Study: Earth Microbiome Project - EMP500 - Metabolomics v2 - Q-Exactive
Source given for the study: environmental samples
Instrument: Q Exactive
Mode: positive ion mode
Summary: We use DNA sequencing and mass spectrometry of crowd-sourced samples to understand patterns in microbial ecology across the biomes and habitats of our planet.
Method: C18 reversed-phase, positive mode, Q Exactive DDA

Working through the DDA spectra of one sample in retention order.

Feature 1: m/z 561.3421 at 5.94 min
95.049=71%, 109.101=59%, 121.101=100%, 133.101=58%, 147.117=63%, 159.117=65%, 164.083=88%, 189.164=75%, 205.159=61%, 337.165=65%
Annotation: Composition C32H49O8+; not identified further. Estimated probability 1.00.
Chance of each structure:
Cochlioquinol iii, CCC(C)C(O)C(C)C1=C(CC(C)=O)C(=O)C2=C(OC3(C)CCC4OC(C(C)(C)O)CCC4(C)C3C2O)C1(O)OC as [M+H-H2O]+: 0.08
CC(=O)OC1CC2C3(C)CCC(OC(=O)CC(=O)O)C(C)(C)C3CCC2(C)C2(C)CCC(C3(C)CCC(=O)O3)C12 as [M+H]+: 0.03
not listed: 0.89
Assigned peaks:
95.049 C6H7O+
109.101 C8H13+
159.117 C12H15+
164.083 C10H12O2+•
189.164 C14H21+
205.159 C14H21O+
337.165 C18H25O6+

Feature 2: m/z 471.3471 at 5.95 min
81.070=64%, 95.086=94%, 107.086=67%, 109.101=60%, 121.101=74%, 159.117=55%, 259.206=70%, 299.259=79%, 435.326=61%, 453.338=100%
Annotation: No annotation.

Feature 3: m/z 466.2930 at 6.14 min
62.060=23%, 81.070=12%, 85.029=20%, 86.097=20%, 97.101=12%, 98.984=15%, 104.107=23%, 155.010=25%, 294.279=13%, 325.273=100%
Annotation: Composition C22H45NO7P+; not identified further. Class: Glycerophospholipids. Estimated probability 1.00.
Assigned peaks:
62.060 C2H8NO+
81.070 C6H9+
85.029 C4H5O2+
86.097 C5H12N+
97.101 C7H13+
98.984 H4O4P+
104.107 C5H14NO+
155.010 C3H8O5P+
294.279 C19H36NO+
325.273 C20H37O3+

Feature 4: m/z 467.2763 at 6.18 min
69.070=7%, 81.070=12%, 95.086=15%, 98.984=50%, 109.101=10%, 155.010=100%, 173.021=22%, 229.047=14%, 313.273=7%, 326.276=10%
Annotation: C22H44O8P+; most likely C22H43O8P as [M+H]+. No structure assigned. Class: Glycerophospholipids. Estimated probability 0.92.
Assigned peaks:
69.070 C5H9+
81.070 C6H9+
95.086 C7H11+
98.984 H4O4P+
109.101 C8H13+
155.010 C3H8O5P+
173.021 C3H10O6P+
229.047 C6H14O7P+
313.273 C19H37O3+

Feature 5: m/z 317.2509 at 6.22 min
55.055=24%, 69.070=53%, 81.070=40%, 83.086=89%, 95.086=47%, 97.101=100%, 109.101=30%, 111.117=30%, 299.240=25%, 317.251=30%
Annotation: Ion formula probably C18H37O2S+. Estimated probability 0.69.
Assigned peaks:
55.055 C4H7+
69.070 C5H9+
81.070 C6H9+
83.086 C6H11+
95.086 C7H11+
97.101 C7H13+
109.101 C8H13+
111.117 C8H15+
299.240 C18H35OS+
317.251 precursor

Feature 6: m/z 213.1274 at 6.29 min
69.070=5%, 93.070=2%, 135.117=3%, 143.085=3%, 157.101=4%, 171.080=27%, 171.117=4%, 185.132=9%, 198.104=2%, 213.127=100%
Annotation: Composition C15H17O+; not identified further. Estimated probability 1.00.
Assigned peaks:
69.070 C5H9+
93.070 C7H9+
143.085 C11H11+
157.101 C12H13+
171.080 C12H11O+
171.117 C13H15+
185.132 C14H17+
213.127 precursor

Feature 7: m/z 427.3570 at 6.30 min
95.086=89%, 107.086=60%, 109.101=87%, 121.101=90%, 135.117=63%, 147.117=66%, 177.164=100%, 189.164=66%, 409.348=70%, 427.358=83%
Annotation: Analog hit: 24(S)-hydroxycholesterol | CC(C)C(O)CCC(C)C1CCC2C3CC=C4CC(O)CCC4(C)C3CCC12C | [M+H-H2O]+ | delta +42.0106 | +C2H2O. That gives C29H47O2+. The scaffold is a hypothesis.
Assigned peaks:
95.086 C7H11+
107.086 C8H11+
109.101 C8H13+
177.164 C13H21+
189.164 C14H21+
409.348 C29H45O+
427.358 precursor

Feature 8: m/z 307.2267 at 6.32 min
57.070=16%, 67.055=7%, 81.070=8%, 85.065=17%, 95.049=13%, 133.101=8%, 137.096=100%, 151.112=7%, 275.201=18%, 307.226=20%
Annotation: Level 3: related to FA 18:4 ethyl ester, with +O -CH2 (+1.9793 Da). Likely C19H30O3, observed as [M+H]+. Treat the relationship as a lead only.
Assigned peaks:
57.070 C4H9+
67.055 C5H7+
81.070 C6H9+
85.065 C5H9O+
95.049 C6H7O+
137.096 C9H13O+
151.112 C10H15O+
307.226 precursor

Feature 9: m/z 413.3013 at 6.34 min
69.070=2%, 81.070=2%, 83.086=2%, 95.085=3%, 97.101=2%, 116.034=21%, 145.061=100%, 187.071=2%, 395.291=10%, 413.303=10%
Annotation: Composition C22H41N2O5+; not identified further. Class: Carboxylic acids and derivatives. Estimated probability 0.99.
Assigned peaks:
116.034 C4H6NO3+
145.061 C5H9N2O3+
395.291 C22H39N2O4+
413.303 precursor

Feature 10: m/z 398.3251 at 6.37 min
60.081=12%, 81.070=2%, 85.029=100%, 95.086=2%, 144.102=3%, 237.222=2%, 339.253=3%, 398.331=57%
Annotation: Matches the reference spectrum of CAR 16:1: C23H43NO4, ion [M+H]+.
Assigned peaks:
81.070 C6H9+
85.029 C4H5O2+
95.086 C7H11+
144.102 C7H14NO2+
398.331 precursor

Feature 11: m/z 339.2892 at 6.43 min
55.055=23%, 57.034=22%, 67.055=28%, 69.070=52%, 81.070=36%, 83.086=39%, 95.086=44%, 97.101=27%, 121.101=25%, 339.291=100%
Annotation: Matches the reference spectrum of MG 18:1: C21H40O4, ion [M+H-H2O]+. Belongs to monoacylglycerol.
Assigned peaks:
55.055 C4H7+
57.034 C3H5O+
67.055 C5H7+
69.070 C5H9+
81.070 C6H9+
83.086 C6H11+
95.086 C7H11+
97.101 C7H13+
339.291 precursor

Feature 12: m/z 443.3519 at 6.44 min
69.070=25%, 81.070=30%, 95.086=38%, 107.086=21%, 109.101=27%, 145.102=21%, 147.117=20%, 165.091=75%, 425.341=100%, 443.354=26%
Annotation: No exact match. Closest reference: 7alpha-Hydroxycholesterol, CC(C)CCCC(C)C1CCC2C3C(O)C=C4CC(O)CCC4(C)C3CCC12C ([M+H-H2O]+ 385.3465), shifted by +58.0055 (+C2H2O2). Ion formula C29H47O3+. Treat the relationship as a lead only.
Assigned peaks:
69.070 C5H9+
81.070 C6H9+
95.086 C7H11+
107.086 C8H11+
109.101 C8H13+
145.102 C11H13+
165.091 C10H13O2+
425.341 C29H45O2+
443.354 precursor

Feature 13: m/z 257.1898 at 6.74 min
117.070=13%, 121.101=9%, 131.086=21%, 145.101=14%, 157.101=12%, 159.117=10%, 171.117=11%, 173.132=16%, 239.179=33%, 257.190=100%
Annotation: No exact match. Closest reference: Androsterone, CC12CCC3C(CCC4CC(O)CCC43C)C1CCC2=O ([M+H-H2O]+ 273.2213), shifted by -16.0313 (-CH4). Ion formula C18H25O+. The link is tentative.
Assigned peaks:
117.070 C9H9+
131.086 C10H11+
145.101 C11H13+
157.101 C12H13+
159.117 C12H15+
171.117 C13H15+
173.132 C13H17+
239.179 C18H23+
257.190 precursor

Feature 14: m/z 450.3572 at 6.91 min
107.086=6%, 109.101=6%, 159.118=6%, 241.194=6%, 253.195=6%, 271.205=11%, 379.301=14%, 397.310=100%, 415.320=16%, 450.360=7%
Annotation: Level 3: related to the [M+NH4]+ ion of trihydroxycholestanoic acid, CC(CCCC(C)C1CCC2C3C(O)CC4CC(O)CCC4(C)C3CC(O)C12C)C(=O)O, with -H2O (-18.0106 Da). That gives C27H48NO4+. The scaffold is a hypothesis.
Assigned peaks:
107.086 C8H11+
109.101 C8H13+
159.118 C12H15+
241.194 C18H25+
379.301 C27H39O+
397.310 C27H41O2+
415.320 C27H43O3+
450.360 precursor

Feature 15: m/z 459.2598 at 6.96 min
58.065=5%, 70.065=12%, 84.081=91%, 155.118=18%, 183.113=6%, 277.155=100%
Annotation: C24H35N4O5+; most likely C24H34N4O5 as [M+H]+. No structure assigned. Estimated probability 0.95.
Assigned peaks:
58.065 C3H8N+
70.065 C4H8N+
84.081 C5H10N+
155.118 C8H15N2O+
183.113 C9H15N2O2+
277.155 C15H21N2O3+

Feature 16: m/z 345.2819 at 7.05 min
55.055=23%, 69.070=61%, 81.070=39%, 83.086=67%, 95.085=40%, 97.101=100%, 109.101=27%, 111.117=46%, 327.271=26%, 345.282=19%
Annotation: Level 4: C20H40O2S | [M+H]+.
Assigned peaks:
55.055 C4H7+
69.070 C5H9+
81.070 C6H9+
83.086 C6H11+
95.085 C7H11+
97.101 C7H13+
109.101 C8H13+
111.117 C8H15+
327.271 C20H39OS+
345.282 precursor

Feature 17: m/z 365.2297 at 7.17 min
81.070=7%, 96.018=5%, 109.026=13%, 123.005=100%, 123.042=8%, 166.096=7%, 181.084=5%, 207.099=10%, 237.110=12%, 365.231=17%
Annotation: Composition C19H34NaO5+; not identified further. This ion alone may not settle the call. Estimated probability 0.90.
Assigned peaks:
81.070 C6H9+
109.026 C4H6NaO2+
123.005 C4H4NaO3+
123.042 C5H8NaO2+
181.084 C8H14NaO3+
207.099 C10H16NaO3+
237.110 C11H18NaO4+
365.231 precursor

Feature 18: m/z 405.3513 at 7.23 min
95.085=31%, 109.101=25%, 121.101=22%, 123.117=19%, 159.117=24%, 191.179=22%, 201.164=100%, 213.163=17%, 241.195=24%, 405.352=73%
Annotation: Composition C30H45+; not identified further. Estimated probability 0.98.
Assigned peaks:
95.085 C7H11+
109.101 C8H13+
123.117 C9H15+
159.117 C12H15+
191.179 C14H23+
201.164 C15H21+
213.163 C16H21+
241.195 C18H25+
405.352 precursor

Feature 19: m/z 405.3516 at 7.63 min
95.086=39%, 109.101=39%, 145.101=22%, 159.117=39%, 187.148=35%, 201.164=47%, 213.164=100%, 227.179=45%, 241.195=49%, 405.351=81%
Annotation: Composition C30H45+; not identified further. Estimated probability 0.94.
Chance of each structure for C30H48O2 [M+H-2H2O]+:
Ganodermadiol, CC(=CCCC(C)C1CCC2(C)C3=CCC4C(C)(CCC(O)C4(C)C)C3=CCC12C)CO: 0.14
not listed: 0.86
Assigned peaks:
95.086 C7H11+
109.101 C8H13+
145.101 C11H13+
159.117 C12H15+
187.148 C14H19+
201.164 C15H21+
213.164 C16H21+
227.179 C17H23+
241.195 C18H25+
405.351 precursor

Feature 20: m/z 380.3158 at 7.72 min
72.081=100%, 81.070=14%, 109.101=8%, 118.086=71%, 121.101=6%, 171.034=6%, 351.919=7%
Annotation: C23H42NO3+; most likely C23H41NO3 as [M+H]+. No structure assigned. Class: Carboxylic acids and derivatives. Estimated probability 0.95.
Assigned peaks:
72.081 C4H10N+
81.070 C6H9+
109.101 C8H13+
118.086 C5H12NO2+

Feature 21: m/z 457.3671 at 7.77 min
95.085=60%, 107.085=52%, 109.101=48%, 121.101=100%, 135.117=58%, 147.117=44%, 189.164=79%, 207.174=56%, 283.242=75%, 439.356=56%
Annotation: Level 3: C30H48O3 | [M+H]+ | Ursolic acid or isomer | CC1CCC2(C(=O)O)CCC3(C)C(=CCC4C5(C)CCC(O)C(C)(C)C5CCC43C)C2C1C Ambiguous: Alpha-Boswellic acid (CC1(C)CCC2(C)CCC3(C)C(=CCC4C5(C)CCC(O)C(C)(C(=O)O)C5CCC43C)C2C1) fits too.
Assigned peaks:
95.085 C7H11+
107.085 C8H11+
109.101 C8H13+
189.164 C14H21+

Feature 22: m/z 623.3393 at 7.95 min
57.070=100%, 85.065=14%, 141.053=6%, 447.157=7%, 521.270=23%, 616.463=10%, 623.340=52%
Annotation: C31H52NaO11+; most likely C31H52O11 as [M+Na]+. No structure assigned. Estimated probability 0.93.
Chance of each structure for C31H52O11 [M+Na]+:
CC(C)(C)C(=O)OCC1OC(OC(=O)C(C)(C)C)C(OC(=O)C(C)(C)C)C(OC(=O)C(C)(C)C)C1OC(=O)C(C)(C)C: 0.28
CC(C)CC(=O)OCC1OC(OC(=O)CC(C)C)C(OC(=O)CC(C)C)C(OC(=O)CC(C)C)C1OC(=O)CC(C)C: 0.09
CC(C)CC(=O)OCC(OC(=O)CC(C)C)C(OC(=O)CC(C)C)C(OC(=O)CC(C)C)C(C=O)OC(=O)CC(C)C: 0.08
CC(C)(C)C(=O)OCC(OC(=O)C(C)(C)C)C1OC(OC(=O)C(C)(C)C)C(OC(=O)C(C)(C)C)C1OC(=O)C(C)(C)C: 0.07
CC(C)(C)C(=O)OC1C(O)C(OC(=O)C(C)(C)C)C(OC(=O)C(C)(C)C)C(OC(=O)C(C)(C)C)C1OC(=O)C(C)(C)C: 0.07
not listed: 0.41
Assigned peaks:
57.070 C4H9+
85.065 C5H9O+
141.053 C5H10NaO3+
521.270 C26H42NaO9+
623.340 precursor

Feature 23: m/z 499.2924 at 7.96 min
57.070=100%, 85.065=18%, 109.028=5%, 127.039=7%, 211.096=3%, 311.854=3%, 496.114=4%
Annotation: Composition C26H43O9+; not identified further. Estimated probability 0.90.
Chance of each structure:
CC(C)(C)C(=O)OCC(O)C1OC(OC(=O)C(C)(C)C)C(OC(=O)C(C)(C)C)C1OC(=O)C(C)(C)C as [M+H-H2O]+: 0.18
CCC(C)C(=O)OCC1OC(O)C(OC(=O)C(C)CC)C(OC(=O)C(C)CC)C1OC(=O)C(C)CC as [M+H-H2O]+: 0.10
CC(C)(C)C(=O)OCC1OC(O)C(OC(=O)C(C)(C)C)C(OC(=O)C(C)(C)C)C1OC(=O)C(C)(C)C as [M+H-H2O]+: 0.10
CC(C)(C)C(=O)OCC1OC=C(OC(=O)C(C)(C)C)C(OC(=O)C(C)(C)C)C1OC(=O)C(C)(C)C as [M+H]+: 0.09
CC(C)(C)C(=O)OCC(O)C(OC(=O)C(C)(C)C)C(OC(=O)C(C)(C)C)C(C=O)OC(=O)C(C)(C)C as [M+H-H2O]+: 0.05
not listed: 0.48
Assigned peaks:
57.070 C4H9+
85.065 C5H9O+
109.028 C6H5O2+
127.039 C6H7O3+

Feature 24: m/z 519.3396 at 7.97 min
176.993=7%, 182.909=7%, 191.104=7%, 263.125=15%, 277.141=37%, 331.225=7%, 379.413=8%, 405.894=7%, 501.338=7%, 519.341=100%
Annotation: No confident match or formula.

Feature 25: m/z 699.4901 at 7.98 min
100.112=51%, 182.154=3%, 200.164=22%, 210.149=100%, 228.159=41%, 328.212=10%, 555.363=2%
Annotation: Neutral formula C36H63N3O9 ([M+NH4]+); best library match Enniatin A, SMILES CCC(C)C1C(=O)OC(C(C)C)C(=O)N(C)C(C(C)CC)C(=O)OC(C(C)C)C(=O)N(C)C(C(C)CC)C(=O)OC(C(C)C)C(=O)N1C. No standard was run, so an isomer is possible. Class: Organic acids and derivatives > Peptidomimetics.
Assigned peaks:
100.112 C6H14N+
182.154 C11H20NO+
200.164 C11H22NO2+
210.149 C12H20NO2+
228.159 C12H22NO3+
328.212 C17H30NO5+
555.363 C29H51N2O8+

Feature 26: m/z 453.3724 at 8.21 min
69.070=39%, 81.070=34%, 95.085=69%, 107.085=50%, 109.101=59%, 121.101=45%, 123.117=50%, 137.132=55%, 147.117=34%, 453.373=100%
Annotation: Composition C31H49O2+; not identified further. Estimated probability 1.00.
Assigned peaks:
69.070 C5H9+
81.070 C6H9+
95.085 C7H11+
107.085 C8H11+
109.101 C8H13+
123.117 C9H15+
137.132 C10H17+
453.373 precursor

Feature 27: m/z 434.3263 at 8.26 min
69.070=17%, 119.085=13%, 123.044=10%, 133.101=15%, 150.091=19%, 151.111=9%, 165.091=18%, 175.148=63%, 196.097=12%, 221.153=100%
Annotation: Ion formula probably C26H44NO4+. Estimated probability 0.88.
Assigned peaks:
69.070 C5H9+
119.085 C9H11+
123.044 C7H7O2+
150.091 C9H12NO+
151.111 C10H15O+
165.091 C10H13O2+
175.148 C13H19+
196.097 C10H14NO3+
221.153 C14H21O2+

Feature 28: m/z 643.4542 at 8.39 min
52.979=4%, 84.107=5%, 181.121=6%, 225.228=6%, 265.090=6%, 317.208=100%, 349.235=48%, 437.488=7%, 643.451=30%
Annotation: Unknown.

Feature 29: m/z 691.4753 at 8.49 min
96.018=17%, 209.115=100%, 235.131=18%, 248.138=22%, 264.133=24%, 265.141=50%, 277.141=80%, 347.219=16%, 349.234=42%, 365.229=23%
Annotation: Unknown.

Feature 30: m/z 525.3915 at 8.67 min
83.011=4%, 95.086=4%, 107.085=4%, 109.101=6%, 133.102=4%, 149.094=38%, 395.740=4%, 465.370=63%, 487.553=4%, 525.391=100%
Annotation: C32H54NaO4+; most likely C32H54O4 as [M+Na]+. No structure assigned. Estimated probability 0.92.
Chance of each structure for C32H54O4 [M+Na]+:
cabraleadiol monoacetate, CC(=O)OC1CCC2(C)C(CCC3(C)C2CCC2C(C4(C)CCC(C(C)(C)O)O4)CCC23C)C1(C)C: 0.07
3beta,16beta,20(R)-trihydroxydammar-24-ene acetate, CC(=O)OC1CCC2(C)C(CCC3(C)C2CCC2C(C(C)(O)CCC=C(C)C)C(O)CC23C)C1(C)C: 0.06
CC(=O)OC1CC2C3(C)CCC(O)C(C)(C)C3CCC2(C)C2(C)CCC(C(C)(O)CCC=C(C)C)C12: 0.04
25-Acetoxy-3b-hydroxy-20(S),24(R)-epoxydammarane, CC(=O)OC(C)(C)C1CCC(C)(C2CCC3(C)C2CCC2C4(C)CCC(O)C(C)(C)C4CCC23C)O1: 0.03
not listed: 0.80
Assigned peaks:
83.011 C2H4NaO2+
95.086 C7H11+
107.085 C8H11+
109.101 C8H13+
149.094 C8H14NaO+
465.370 C30H50NaO2+
525.391 precursor
